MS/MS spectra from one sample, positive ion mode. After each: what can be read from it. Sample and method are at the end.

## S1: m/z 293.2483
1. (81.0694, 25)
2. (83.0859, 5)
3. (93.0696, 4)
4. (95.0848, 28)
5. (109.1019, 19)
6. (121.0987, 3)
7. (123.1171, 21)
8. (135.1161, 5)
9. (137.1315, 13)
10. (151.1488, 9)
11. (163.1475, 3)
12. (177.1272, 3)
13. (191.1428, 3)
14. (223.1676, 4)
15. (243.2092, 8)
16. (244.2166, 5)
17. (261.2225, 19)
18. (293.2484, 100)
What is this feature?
Composition C19H33O2+; not identified further. Class: Fatty Acyls. Estimated probability 1.00. RT 9.4 min.
Assigned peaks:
- 81.0694 = C6H9+
- 83.0859 = C6H11+
- 93.0696 = C7H9+
- 95.0848 = C7H11+
- 109.1019 = C8H13+
- 123.1171 = C9H15+
- 135.1161 = C10H15+
- 151.1488 = C11H19+
- 163.1475 = C12H19+
- 177.1272 = C12H17O+
- 191.1428 = C13H19O+
- 261.2225 = C18H29O+ (loss of CH4O)
- 293.2484 = precursor

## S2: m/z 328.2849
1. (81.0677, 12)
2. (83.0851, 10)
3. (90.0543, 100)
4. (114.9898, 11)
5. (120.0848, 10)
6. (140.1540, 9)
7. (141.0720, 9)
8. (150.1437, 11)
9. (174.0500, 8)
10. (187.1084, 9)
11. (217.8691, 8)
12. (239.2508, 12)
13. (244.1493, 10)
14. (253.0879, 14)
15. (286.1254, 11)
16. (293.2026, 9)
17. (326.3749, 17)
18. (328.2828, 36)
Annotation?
Composition C19H38NO3+; not identified further. Estimated probability 0.95. RT 9.8 min.
Ranked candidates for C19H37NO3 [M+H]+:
- 12% Ala-C16:0, CCCCCCCCCCCCCCCC(=O)NC(C)C(=O)O
- 88% something else
Assigned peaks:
- 83.0851 = C6H11+
- 90.0543 = C3H8NO2+
- 328.2828 = precursor

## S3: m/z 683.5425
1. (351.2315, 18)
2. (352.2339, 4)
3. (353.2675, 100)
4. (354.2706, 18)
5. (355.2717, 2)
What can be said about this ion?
Composition C38H76NaO8+; not identified further. Estimated probability 0.95. RT 10.1 min.

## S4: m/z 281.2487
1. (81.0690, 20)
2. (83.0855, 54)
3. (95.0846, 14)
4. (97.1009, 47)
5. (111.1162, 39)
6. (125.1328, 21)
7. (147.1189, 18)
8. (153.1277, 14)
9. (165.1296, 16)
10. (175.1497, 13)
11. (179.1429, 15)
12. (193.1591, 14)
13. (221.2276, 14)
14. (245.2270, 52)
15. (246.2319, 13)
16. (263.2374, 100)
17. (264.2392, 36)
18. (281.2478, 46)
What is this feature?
Composition C18H33O2+; not identified further. Class: Fatty Acyls. Estimated probability 1.00. RT 10.2 min.
Assigned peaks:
- 83.0855 = C6H11+
- 97.1009 = C7H13+
- 111.1162 = C8H15+
- 125.1328 = C9H17+
- 153.1277 = C10H17O+
- 179.1429 = C12H19O+
- 193.1591 = C13H21O+ (loss of C5H12O)
- 221.2276 = C16H29+ (loss of C2H4O2)
- 245.2270 = C18H29+ (loss of 2 H2O)
- 263.2374 = C18H31O+ (loss of H2O)
- 281.2478 = precursor

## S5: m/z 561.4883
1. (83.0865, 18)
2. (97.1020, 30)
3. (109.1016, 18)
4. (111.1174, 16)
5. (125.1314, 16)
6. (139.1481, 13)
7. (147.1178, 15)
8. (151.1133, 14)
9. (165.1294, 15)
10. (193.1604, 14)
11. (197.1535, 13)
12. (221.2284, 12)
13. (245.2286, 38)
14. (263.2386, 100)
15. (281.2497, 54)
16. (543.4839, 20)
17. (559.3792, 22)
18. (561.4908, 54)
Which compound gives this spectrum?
Composition C36H65O4+; not identified further. Class: Fatty Acyls. Estimated probability 1.00. RT 10.2 min.
Assigned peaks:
- 83.0865 = C6H11+
- 97.1020 = C7H13+
- 109.1016 = C8H13+
- 111.1174 = C8H15+
- 139.1481 = C10H19+
- 147.1178 = C11H15+
- 197.1535 = C12H21O2+
- 263.2386 = C18H31O+
- 561.4908 = precursor

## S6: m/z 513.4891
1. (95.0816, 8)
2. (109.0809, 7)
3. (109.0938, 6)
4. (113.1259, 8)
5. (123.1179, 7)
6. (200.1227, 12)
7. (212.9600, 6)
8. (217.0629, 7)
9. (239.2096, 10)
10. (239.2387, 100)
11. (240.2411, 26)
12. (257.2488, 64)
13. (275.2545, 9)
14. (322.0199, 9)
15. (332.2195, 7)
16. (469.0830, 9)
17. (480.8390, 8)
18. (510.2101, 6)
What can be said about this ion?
Composition C32H65O4+; not identified further. Estimated probability 0.94. RT 10.7 min.
Assigned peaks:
- 123.1179 = C9H15+
- 239.2387 = C16H31O+
- 257.2488 = C16H33O2+

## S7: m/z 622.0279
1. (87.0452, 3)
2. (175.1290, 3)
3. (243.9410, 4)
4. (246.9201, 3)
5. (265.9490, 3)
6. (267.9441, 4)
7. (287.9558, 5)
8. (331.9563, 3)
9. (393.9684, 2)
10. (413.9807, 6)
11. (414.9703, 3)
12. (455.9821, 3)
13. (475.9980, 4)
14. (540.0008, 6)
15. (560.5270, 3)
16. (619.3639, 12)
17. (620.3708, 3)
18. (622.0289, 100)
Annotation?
Not annotated. RT 11.7 min.

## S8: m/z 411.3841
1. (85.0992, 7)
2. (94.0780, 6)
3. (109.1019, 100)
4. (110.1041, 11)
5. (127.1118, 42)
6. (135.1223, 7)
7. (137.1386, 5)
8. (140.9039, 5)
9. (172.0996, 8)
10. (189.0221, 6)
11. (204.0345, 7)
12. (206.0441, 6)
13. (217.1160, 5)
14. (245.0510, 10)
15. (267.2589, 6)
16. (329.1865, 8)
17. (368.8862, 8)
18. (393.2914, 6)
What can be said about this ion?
Composition C26H51O3+; not identified further. Class: Fatty Acyls. Estimated probability 0.96. RT 11.8 min.
Ranked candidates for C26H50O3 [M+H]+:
- 8% 4-(oxolan-2-yl)butan-2-yl octadecanoate, CCCCCCCCCCCCCCCCCC(=O)OC(C)CCC1CCCO1
- 3% 6-(oxiran-2-yl)hexyl octadecanoate, CCCCCCCCCCCCCCCCCC(=O)OCCCCCCC1CO1
- 89% something else
Assigned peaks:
- 109.1019 = C8H13+
- 127.1118 = C8H15O+

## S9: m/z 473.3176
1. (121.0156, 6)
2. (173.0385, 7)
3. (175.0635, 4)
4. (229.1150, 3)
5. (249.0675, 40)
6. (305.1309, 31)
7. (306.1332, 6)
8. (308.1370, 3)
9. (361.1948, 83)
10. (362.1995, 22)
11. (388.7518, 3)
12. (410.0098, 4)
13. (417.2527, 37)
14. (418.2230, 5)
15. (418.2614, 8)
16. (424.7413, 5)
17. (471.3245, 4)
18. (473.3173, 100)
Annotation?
Ion C29H46O3P+, likely [M+H]+ of C29H45O3P; structure open. Class: Benzene and substituted derivatives. Estimated probability 0.91. RT 11.8 min.
Ranked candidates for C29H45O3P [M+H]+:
- 25% CC(C)(C)c1ccc(OP(C)(=O)Oc2ccc(C(C)(C)C)cc2C(C)(C)C)c(C(C)(C)C)c1
- 14% bis(2,4-ditert-butylphenyl) methyl phosphite, COP(Oc1ccc(C(C)(C)C)cc1C(C)(C)C)Oc1ccc(C(C)(C)C)cc1C(C)(C)C
- 11% Cc1cc(C(C)(C)C)c(OP(O)Oc2ccc(C(C)(C)C)cc2C(C)(C)C)c(C(C)(C)C)c1
- 50% something else
Assigned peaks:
- 249.0675 = C13H14O3P+
- 305.1309 = C17H22O3P+
- 361.1948 = C21H30O3P+
- 473.3173 = precursor

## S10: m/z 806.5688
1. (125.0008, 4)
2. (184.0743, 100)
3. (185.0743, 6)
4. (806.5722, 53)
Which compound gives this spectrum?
Lipid PC 38:6 (C46H80NO8P, [M+H]+); chains and positions are not fixed. Estimated probability 0.95. RT 11.9 min.
Assigned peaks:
- 125.0008 = C2H6O4P+
- 184.0743 = C5H15NO4P+
- 806.5722 = precursor

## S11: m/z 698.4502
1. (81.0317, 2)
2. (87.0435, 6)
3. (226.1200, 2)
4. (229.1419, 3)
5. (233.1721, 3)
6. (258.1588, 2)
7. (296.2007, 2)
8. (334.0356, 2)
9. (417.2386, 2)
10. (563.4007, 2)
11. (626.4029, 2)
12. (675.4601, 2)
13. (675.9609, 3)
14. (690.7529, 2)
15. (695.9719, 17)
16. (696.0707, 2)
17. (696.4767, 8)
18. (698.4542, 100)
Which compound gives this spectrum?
Not annotated. RT 12.0 min.

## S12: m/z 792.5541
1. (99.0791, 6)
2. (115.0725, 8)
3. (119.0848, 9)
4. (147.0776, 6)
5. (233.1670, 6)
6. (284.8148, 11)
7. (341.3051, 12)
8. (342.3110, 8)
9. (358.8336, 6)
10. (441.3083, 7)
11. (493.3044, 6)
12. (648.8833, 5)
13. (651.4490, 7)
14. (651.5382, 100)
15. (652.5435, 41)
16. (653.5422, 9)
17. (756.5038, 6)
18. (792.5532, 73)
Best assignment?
PE 40:6, C45H78NO8P, [M+H]+; phosphatidylethanolamine by its class-specific fragments. RT 12.5 min.
Assigned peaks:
- 119.0848 = C9H11+
- 341.3051 = C21H41O3+
- 651.5382 = C43H71O4+
- 792.5532 = precursor

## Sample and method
Organism: Mus musculus
Mass spectrometer: Bruker impact HD (Q-TOF)
Preparation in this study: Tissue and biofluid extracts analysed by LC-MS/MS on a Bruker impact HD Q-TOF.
Treatment: saline (vehicle control)
Time: embryonic day 17.5
Material: maternal liver
Study: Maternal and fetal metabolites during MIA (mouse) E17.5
